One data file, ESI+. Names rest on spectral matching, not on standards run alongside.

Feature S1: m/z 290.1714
131.0819 100 C5H11N2O2+
86.0966 77 C5H12N+
159.0766 73 C6H11N2O3+
86.0602 63 C4H8NO+
132.1023 52 C6H14NO2+
113.0711 45 C5H9N2O+
74.0603 40 C3H8NO+
84.0810 33 C5H10N+
272.1608 20 C12H22N3O4+ (H2O lost)
132.0658 16 C5H10NO3+
141.0662 14 C6H9N2O2+
69.0451 12 C3H5N2+
96.0445 10 C5H6NO+
70.0655 7 C4H8N+
233.1501 6 C10H21N2O4+ (C2H3NO lost)
273.1232 5
114.0744 5
58.0657 5 C3H8N+
102.0553 5 C4H8NO2+
118.0865 4 C5H12NO2+
273.1642 4
88.0758 4 C4H10NO+
133.1055 4
84.0446 4
114.0553 4
160.0800 3
72.0812 3
272.1855 3
115.0868 3
158.1179 3
Result: C12H24N3O5+; most likely C12H23N3O5 as [M+H]+. No structure assigned. Likely class: Carboxylic acids and derivatives. Elutes at 48 s.
Structure candidates for C12H23N3O5 [M+H]+, most likely first: Gly-Thr-Leu, CC(C)CC(NC(=O)C(NC(=O)CN)C(C)O)C(=O)O (0.12); Ser-Ala-Leu, CC(C)CC(NC(=O)C(C)NC(=O)C(N)CO)C(=O)O (0.03); other (0.85)

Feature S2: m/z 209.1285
209.1287 100 C11H17N2O2+ (precursor)
148.1124 52 C10H14N+ (CH3NO2 lost)
146.0603 26 C9H8NO+ (C2H9NO lost)
162.0551 24
191.1183 24 C11H15N2O+ (H2O lost)
147.0637 17
163.0583 16
84.0810 16 C5H10N+
192.1024 12 C11H14NO2+ (NH3 lost)
149.1073 12 C9H13N2+ (C2H4O2 lost)
149.0600 11 C9H9O2+ (C2H8N2 lost)
87.0441 7 C4H7O2+
120.0812 7 C8H10N+ (C3H7NO2 lost)
149.1158 6
191.0820 6
147.0922 5 C9H11N2+ (C2H6O2 lost)
110.0604 5 C6H8NO+ (C5H9NO lost)
164.1076 4 C10H14NO+ (CH3NO lost)
105.0337 4 C7H5O+
151.0393 4
96.0810 4 C6H10N+
165.1391 4 C10H17N2+ (CO2 lost)
175.0966 3
82.0654 3 C5H8N+
165.1022 3 C9H13N2O+ (C2H4O lost)
163.0869 3 C9H11N2O+ (C2H6O lost)
70.0655 3 C4H8N+
109.0652 3 C7H9O+
116.0709 3 C5H10NO2+ (C6H7N lost)
163.1232 3 C10H15N2+ (CH2O2 lost)
167.0706 2
95.0494 2 C6H7O+
134.0966 2 C9H12N+ (C2H5NO2 lost)
190.0507 2
124.0762 2 C7H10NO+ (C4H7NO lost)
150.0917 2 C9H12NO+ (C2H5NO lost)
Result: Composition C11H17N2O2+; not identified further. Elutes at 50 s.

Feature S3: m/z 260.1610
101.0711 100 C4H9N2O+
86.0966 82 C5H12N+
132.1022 77 C6H14NO2+
129.0661 48 C5H9N2O2+
74.0967 8 C4H12N+
197.1287 7 C10H17N2O2+ (CH5NO2 lost)
84.0446 6 C4H6NO+
102.0743 6
87.0999 6
203.1392 5 C9H19N2O3+ (C2H3NO lost)
242.1506 5 C11H20N3O3+ (H2O lost)
233.0928 4
133.1058 4
243.1348 4 C11H19N2O4+ (NH3 lost)
242.1391 4
81.0338 3
84.0811 3
121.0655 3
Result: C11H22N3O4+; most likely C11H21N3O4 as [M+H]+. No structure assigned. Likely class: Carboxylic acids and derivatives. Elutes at 50 s.

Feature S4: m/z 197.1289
197.1290 100 C10H17N2O2+ (precursor)
179.1182 85 C10H15N2O+ (H2O lost)
140.0458 42
179.0819 21
151.1232 11 C9H15N2+ (CH2O2 lost)
180.1215 10
97.0762 7 C5H9N2+
151.0393 7
137.0602 6 C8H9O2+ (C2H8N2 lost)
161.0709 6
109.0650 6 C7H9O+ (C3H8N2O lost)
158.0562 6
85.0285 6 C4H5O2+
149.0711 4 C8H9N2O+ (C2H8O lost)
95.0493 4 C6H7O+
132.0447 4
73.0288 3 C3H5O2+
179.0694 3
180.0853 3
152.0709 3
95.0856 3
95.0605 3
180.1021 3
70.0655 3
139.0757 3
93.0699 3
127.0392 3
Result: Composition C10H17N2O2+; not identified further. Elutes at 56 s.

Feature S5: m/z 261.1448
86.0966 100 C5H12N+
132.1022 66 C6H14NO2+
84.0446 30 C4H6NO+
198.1130 17 C10H16NO3+ (CH5NO2 lost)
261.1447 17 C11H21N2O5+ (precursor)
130.0502 15 C5H8NO3+
244.1181 11 C11H18NO5+ (NH3 lost)
118.0864 7
87.0999 6
74.0604 6
72.0811 5
133.1055 4
69.0702 4
170.1178 4 C9H16NO2+ (C2H5NO3 lost)
167.0817 3
Result: C11H20N2O5, seen as [M+H]+. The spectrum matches gamma-Glutamylleucine, CC(C)CC(N=C(O)CCC(N)C(=O)O)C(=O)O (MSI level 2). No standard was run, so an isomer is possible. Belongs to Carboxylic acids and derivatives. Elutes at 63 s.

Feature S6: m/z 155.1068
109.0650 100 C7H9O+ (C2H6O lost)
81.0701 90 C6H9+ (C3H6O2 lost)
97.0649 85 C6H9O+ (C3H6O lost)
137.0601 66
111.0442 57 C6H7O2+ (C3H8 lost)
95.0856 56 C7H11+ (C2H4O2 lost)
113.9639 55
93.0699 52 C7H9+ (C2H6O2 lost)
155.1066 51 C9H15O2+ (precursor)
95.0492 48 C6H7O+ (C3H8O lost)
138.0916 39
114.0915 37
111.0806 32 C7H11O+ (C2H4O lost)
109.1014 30 C8H13+ (CH2O2 lost)
99.0442 30 C5H7O2+ (C4H8 lost)
98.0601 29
139.0758 29 C8H11O2+ (CH4 lost)
67.0546 29 C5H7+ (C4H8O2 lost)
100.0757 26
125.0601 26 C7H9O2+ (C2H6 lost)
72.9374 25
71.0495 23 C4H7O+ (C5H8O lost)
122.0364 23
83.0493 22 C5H7O+ (C4H8O lost)
110.0602 21
128.0707 21
79.0544 20 C6H7+ (C3H8O2 lost)
85.0649 20 C5H9O+ (C4H6O lost)
137.0966 19 C9H13O+ (H2O lost)
149.9616 17
112.0758 16
131.9745 16
138.0553 16
91.0542 16 C7H7+ (C2H8O2 lost)
123.0399 15
69.0703 15 C5H9+ (C4H6O2 lost)
Result: C9H15O2+; most likely C9H14O2 as [M+H]+. No structure assigned. Elutes at 66 s.

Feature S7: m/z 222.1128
222.1126 100 C12H16NO3+ (precursor)
178.1229 38 C11H16NO+ (CO2 lost)
119.0494 37 C8H7O+
58.0656 36 C3H8N+
91.0543 13 C7H7+
93.0699 8 C7H9+
73.0287 8 C3H5O2+
155.9749 7
121.0650 7 C8H9O+
165.0547 7 C9H9O3+ (C3H7N lost)
135.0443 7 C8H7O2+ (C4H9NO lost)
166.1229 7 C10H16NO+ (C2O2 lost)
163.0392 5 C9H7O3+ (C3H9N lost)
141.9590 5
179.1265 5
148.1123 4 C10H14N+ (C2H2O3 lost)
120.0811 4 C8H10N+
177.9566 4
59.0734 3
200.9731 3
113.9640 3
163.0753 3 C10H11O2+ (C2H5NO lost)
149.0598 3 C9H9O2+ (C3H7NO lost)
175.0871 3
162.0916 3 C10H12NO+ (C2H4O2 lost)
70.0655 3 C4H8N+
60.0813 3 C3H10N+
176.1074 3 C11H14NO+ (CH2O2 lost)
177.1022 3
109.0652 3 C7H9O+
216.9036 2
124.0758 2 C7H10NO+ (C5H6O2 lost)
137.9643 2
127.0756 2 C7H11O2+ (C5H5NO lost)
111.0805 2 C7H11O+
118.0413 2
Result: Composition C12H16NO3+; not identified further. Elutes at 73 s.

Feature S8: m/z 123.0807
123.0807 100 C8H11O+ (precursor)
95.0856 35 C7H11+ (CO lost)
81.0701 22 C6H9+ (C2H2O lost)
79.0545 19 C6H7+ (C2H4O lost)
67.0546 18 C5H7+ (C3H4O lost)
96.0445 16
105.0700 10 C8H9+ (H2O lost)
80.0498 6
112.0395 6
95.0492 5 C6H7O+ (C2H4 lost)
96.0808 4
93.0700 4 C7H9+ (CH2O lost)
55.0548 3 C4H7+ (C4H4O lost)
107.0604 3
100.0244 3
97.0648 3 C6H9O+ (C2H2 lost)
95.0603 3
55.0184 2 C3H3O+ (C5H8 lost)
96.0890 2
69.0339 2 C4H5O+ (C4H6 lost)
91.0543 2 C7H7+ (CH4O lost)
91.8924 2
106.0734 2
68.0500 2
64.9276 2
107.0703 2
61.9002 1
76.0044 1
82.0652 1
75.9186 1
111.0558 1
63.9468 1
Result: Composition C8H11O+; not identified further. May be an in-source fragment. Elutes at 74 s.

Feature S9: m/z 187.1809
86.0966 100 C5H12N+
146.0603 67
187.1809 60 C10H23N2O+ (precursor)
170.1541 40 C10H20NO+ (NH3 lost)
123.0807 35
109.0650 21
81.0701 19 C6H9+
103.1230 13 C5H15N2+ (C5H8O lost)
125.0601 13
144.0812 13
95.0856 12 C7H11+ (C3H12N2O lost)
118.0653 12
151.0757 12
85.0649 11 C5H9O+
169.0861 10
55.9349 10
111.0807 9
141.0915 9
163.9404 8
128.9512 8
99.0442 7
113.0234 7
105.9349 7
127.0757 7
93.0700 7 C7H9+ (C3H14N2O lost)
111.0441 7
171.1575 7
57.0704 6 C4H9+
171.0651 6
153.0917 6
72.0811 6 C4H10N+
128.1072 6 C7H14NO+ (C3H9N lost)
119.9753 6
97.0650 6 C6H9O+ (C4H14N2 lost)
69.0702 6 C5H9+
107.0856 5
Result: C10H23N2O+; most likely C10H22N2O as [M+H]+. No structure assigned. Likely class: Carboximidic acids and derivatives. Elutes at 78 s.

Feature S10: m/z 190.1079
137.0601 100 C8H9O2+ (2 H2O + NH3 lost)
173.0809 87 C8H13O4+ (NH3 lost)
155.0706 61 C8H11O3+ (H2O + NH3 lost)
127.0756 60 C7H11O2+ (CH5NO2 lost)
105.9632 31
144.0658 30
104.0529 30
190.1077 28 C8H16NO4+ (precursor)
81.0701 23 C6H9+
98.0602 21
109.0649 21 C7H9O+ (CH7NO3 lost)
99.0442 19 C5H7O2+ (C3H9NO2 lost)
113.0598 18 C6H9O2+ (C2H7NO2 lost)
131.0860 16
128.0197 16
121.9664 15
107.0858 15
123.9646 13
71.0495 13 C4H7O+
144.1021 12
150.0585 11
109.1013 10
93.0698 10 C7H9+ (CH7NO4 lost)
56.0500 10
149.9530 10
97.0649 10 C6H9O+ (C2H7NO3 lost)
147.0638 10
129.0914 10 C7H13O2+ (CH3NO2 lost)
175.0344 9
85.0649 9 C5H9O+
69.0702 9 C5H9+
109.1471 8
94.1276 8
86.0965 8
Result: Composition C8H16NO4+; not identified further. Elutes at 79 s.

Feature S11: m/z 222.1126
222.1127 100 C12H16NO3+ (precursor)
58.0656 57 C3H8N+
119.0494 56 C8H7O+
178.1229 53 C11H16NO+ (CO2 lost)
136.0760 47 C8H10NO+ (C4H6O2 lost)
165.0549 19 C9H9O3+ (C3H7N lost)
178.0865 17 C10H12NO2+ (C2H4O lost)
91.0542 16 C7H7+
135.0442 14 C8H7O2+ (C4H9NO lost)
163.0391 14 C9H7O3+ (C3H9N lost)
93.0700 12 C7H9+
182.0818 11 C9H12NO3+ (C3H4 lost)
179.1264 9
200.9732 7
155.9749 6
205.1340 6
113.9640 6
73.0287 6 C3H5O2+
177.9566 5
159.9694 5
141.9589 5
60.0812 5 C3H10N+
121.0652 5 C8H9O+
59.0735 4
149.1077 3
79.0544 3 C6H7+
120.0529 3
95.0492 3 C6H7O+
206.0812 3 C11H12NO3+ (CH4 lost)
89.0598 3
105.0700 3 C8H9+
163.1118 3 C11H15O+ (CHNO2 lost)
196.8809 3
87.0441 2 C4H7O2+
177.0532 2
95.0856 2
Result: Composition C12H16NO3+; not identified further. Elutes at 83 s.
Structure candidates for C12H16NO3 [M]+, most likely first: C[N+](C)(C)CC(=O)c1ccc(C(=O)O)cc1 (in silico) (0.13); other (0.87)

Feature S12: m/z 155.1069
97.0649 100 C6H9O+ (C3H6O lost)
155.1069 75 C9H15O2+ (precursor)
95.0856 52 C7H11+ (C2H4O2 lost)
99.0442 38 C5H7O2+ (C4H8 lost)
127.0757 28 C7H11O2+ (C2H4 lost)
109.0650 21 C7H9O+ (C2H6O lost)
137.0601 20
111.0806 18 C7H11O+ (C2H4O lost)
69.0703 18 C5H9+ (C4H6O2 lost)
137.0963 16 C9H13O+ (H2O lost)
109.1014 16 C8H13+ (CH2O2 lost)
85.0650 16 C5H9O+ (C4H6O lost)
95.0493 15 C6H7O+ (C3H8O lost)
71.0495 15 C4H7O+ (C5H8O lost)
81.0701 14 C6H9+ (C3H6O2 lost)
113.9639 14
93.0700 13 C7H9+ (C2H6O2 lost)
67.0546 12 C5H7+ (C4H8O2 lost)
79.0544 8 C6H7+ (C3H8O2 lost)
139.0758 7 C8H11O2+ (CH4 lost)
140.0471 6
110.0602 6
72.9374 6
138.0917 5
98.0601 5
57.0340 5 C3H5O+ (C6H10O lost)
126.0916 5
111.0442 4 C6H7O2+ (C3H8 lost)
98.0682 4
119.0859 4 C9H11+ (2 H2O lost)
107.0855 4 C8H11+ (CH4O2 lost)
108.0810 4
128.1070 3
149.9618 3
123.0442 3
126.9557 3
Result: Composition C9H15O2+; not identified further. Elutes at 85 s.

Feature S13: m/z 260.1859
95.0492 100 C6H7O+
153.0912 62
143.1070 52 C8H15O2+
109.0650 26 C7H9O+
260.1857 26 C13H26NO4+ (precursor)
224.1651 25 C13H22NO2+ (2 H2O lost)
86.0602 25
207.1384 22 C13H19O2+ (2 H2O + NH3 lost)
149.0965 21 C10H13O+
86.0966 19
242.1754 17 C13H24NO3+ (H2O lost)
225.1488 17 C13H21O3+ (H2O + NH3 lost)
220.1187 15
123.0806 14 C8H11O+
125.0966 13 C8H13O+
174.1130 13 C8H16NO3+ (C5H10O lost)
97.0649 13 C6H9O+
139.0758 12 C8H11O2+
151.0756 12
138.0918 12
107.0857 12 C8H11+
169.0865 12
128.1074 11
214.1079 11
84.0445 11
130.0867 10
71.0494 10 C4H7O+
225.1119 10
83.0493 9 C5H7O+
214.1440 9 C11H20NO3+ (C2H6O lost)
141.0917 9 C8H13O2+
127.0759 9 C7H11O2+
99.0442 8 C5H7O2+
121.1010 8 C9H13+
207.1020 8
209.1177 8
Result: Composition C13H26NO4+; not identified further. Elutes at 89 s.

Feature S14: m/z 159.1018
141.0914 100 C8H13O2+ (H2O lost)
113.9640 59
97.0649 57 C6H9O+ (C2H6O2 lost)
123.0807 55 C8H11O+ (2 H2O lost)
81.0701 50 C6H9+ (C2H6O3 lost)
95.0856 40 C7H11+ (CH2O2 + H2O lost)
128.9510 14
85.0286 14 C4H5O2+ (C4H10O lost)
131.9746 13
142.0947 10
72.9374 9
55.9349 7
90.9478 7
135.9458 6
146.9616 6
141.9589 5
124.0841 5
99.0805 4 C6H11O+ (C2H4O2 lost)
82.0734 4
79.0545 4
98.0683 3
Result: C8H15O3+; most likely C8H14O3 as [M+H]+. No structure assigned. Elutes at 94 s.

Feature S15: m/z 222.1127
222.1127 100 C12H16NO3+ (precursor)
119.0494 49 C8H7O+
58.0656 48 C3H8N+
178.1229 41 C11H16NO+ (CO2 lost)
163.0392 14 C9H7O3+ (C3H9N lost)
135.0443 14 C8H7O2+ (C4H9NO lost)
91.0543 13 C7H7+
165.0549 12 C9H9O3+ (C3H7N lost)
121.0649 10 C8H9O+
93.0700 9 C7H9+
200.9730 7
179.1263 7
73.0287 6 C3H5O2+
155.9749 6
177.9570 4
79.0545 4 C6H7+
141.9589 4
120.0528 4
89.0597 3
117.0549 3 C5H9O3+
164.1073 3 C10H14NO+ (C2H2O2 lost)
174.0766 3
60.0812 3 C3H10N+
59.0734 3
205.0856 3 C12H13O3+ (NH3 lost)
113.9638 3
101.0599 2 C5H9O2+
91.8912 2
120.0809 2 C8H10N+
156.9825 2
59.0495 2 C3H7O+
174.9939 2
133.0856 2
126.1001 2
163.1121 2
118.0414 2
Result: Composition C12H16NO3+; not identified further. Elutes at 95 s.

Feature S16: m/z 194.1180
194.1180 100 C11H16NO2+ (precursor)
135.0443 50 C8H7O2+ (C3H9N lost)
89.0598 38
58.0656 16
149.0962 13 C10H13O+ (CH3NO lost)
121.1014 10 C9H13+ (C2H3NO2 lost)
73.0287 9 C3H5O2+
133.0862 8
107.0855 7 C8H11+ (C3H5NO2 lost)
177.0915 7 C11H13O2+ (NH3 lost)
170.9735 6
135.0807 6 C9H11O+ (C2H5NO lost)
136.0479 5
149.9617 4
149.0713 4
70.0655 4
178.0871 4 C10H12NO2+ (CH4 lost)
107.0492 4 C7H7O+ (C4H9NO lost)
172.9774 4
149.0597 4 C9H9O2+ (C2H7N lost)
131.0860 4 C10H11+ (CH5NO2 lost)
141.9707 3
93.0700 3 C7H9+
105.0701 3 C8H9+ (C3H7NO2 lost)
87.0441 3 C4H7O2+
116.0725 3
148.0763 3
122.0609 3
125.0602 3 C7H9O2+ (C4H7N lost)
162.1532 3
114.0326 2
134.0601 2
91.1135 2
126.0546 2
150.0553 2 C8H8NO2+ (C3H8 lost)
104.0172 2
Result: Composition C11H16NO2+; not identified further. Elutes at 98 s.

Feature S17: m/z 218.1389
183.1020 100 C10H15O3+ (H2O + NH3 lost)
99.0442 29 C5H7O2+
165.0913 24 C10H13O2+ (2 H2O + NH3 lost)
155.1069 13 C9H15O2+ (CH5NO2 lost)
184.1053 12
127.0756 7 C7H11O2+ (C3H9NO2 lost)
123.0807 7 C8H11O+ (C2H9NO3 lost)
137.0965 7 C9H13O+ (CH7NO3 lost)
141.0914 5 C8H13O2+ (C2H7NO2 lost)
125.0600 4 C7H9O2+ (C3H11NO2 lost)
Result: C10H20NO4+; most likely C10H16O4 as [M+NH4]+. No structure assigned. Elutes at 101 s.
Structure candidates for C10H16O4 [M+NH4]+, most likely first: 6,9-dioxo-decanoic acid, CC(=O)CCC(=O)CCCCC(=O)O (0.18); other (0.82)

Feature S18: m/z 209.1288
209.1288 100 C11H17N2O2+ (precursor)
95.0605 26 C5H7N2+
96.0445 23 C5H6NO+
149.0599 7 C9H9O2+ (C2H8N2 lost)
105.0336 6 C7H5O+
193.1341 5
73.0287 4 C3H5O2+
69.0702 4 C5H9+
151.0391 4
87.0442 4 C4H7O2+
165.0547 3
192.1023 3 C11H14NO2+ (NH3 lost)
149.0966 3 C10H13O+ (CH4N2O lost)
55.0183 2 C3H3O+
99.0441 2 C5H7O2+
151.1233 2 C9H15N2+ (C2H2O2 lost)
133.1014 2 C10H13+ (CH4N2O2 lost)
166.0864 2 C9H12NO2+ (C2H5N lost)
109.0650 2 C7H9O+
84.9600 2
73.0650 2 C4H9O+
110.0603 2 C6H8NO+ (C5H9NO lost)
97.0650 2
151.0754 2 C9H11O2+ (C2H6N2 lost)
121.0651 2 C8H9O+ (C3H8N2O lost)
111.0810 1 C7H11O+ (C4H6N2O lost)
93.0701 1 C7H9+
125.0601 1 C7H9O2+ (C4H8N2 lost)
182.1178 1 C10H16NO2+ (HCN lost)
100.0758 1 C5H10NO+
109.1014 1 C8H13+
175.0966 1
164.0707 1 C9H10NO2+ (C2H7N lost)
89.0597 1
177.0543 1
129.0546 1
Result: Composition C11H17N2O2+; not identified further. Elutes at 103 s.

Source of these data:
Sample origin: Homo sapiens
Acquired on: Q Exactive
Study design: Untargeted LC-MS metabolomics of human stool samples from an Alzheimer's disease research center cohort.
Material: stool
Study: U19 Stanford ADRC Samples
Keywords: metabolomics, stool samples
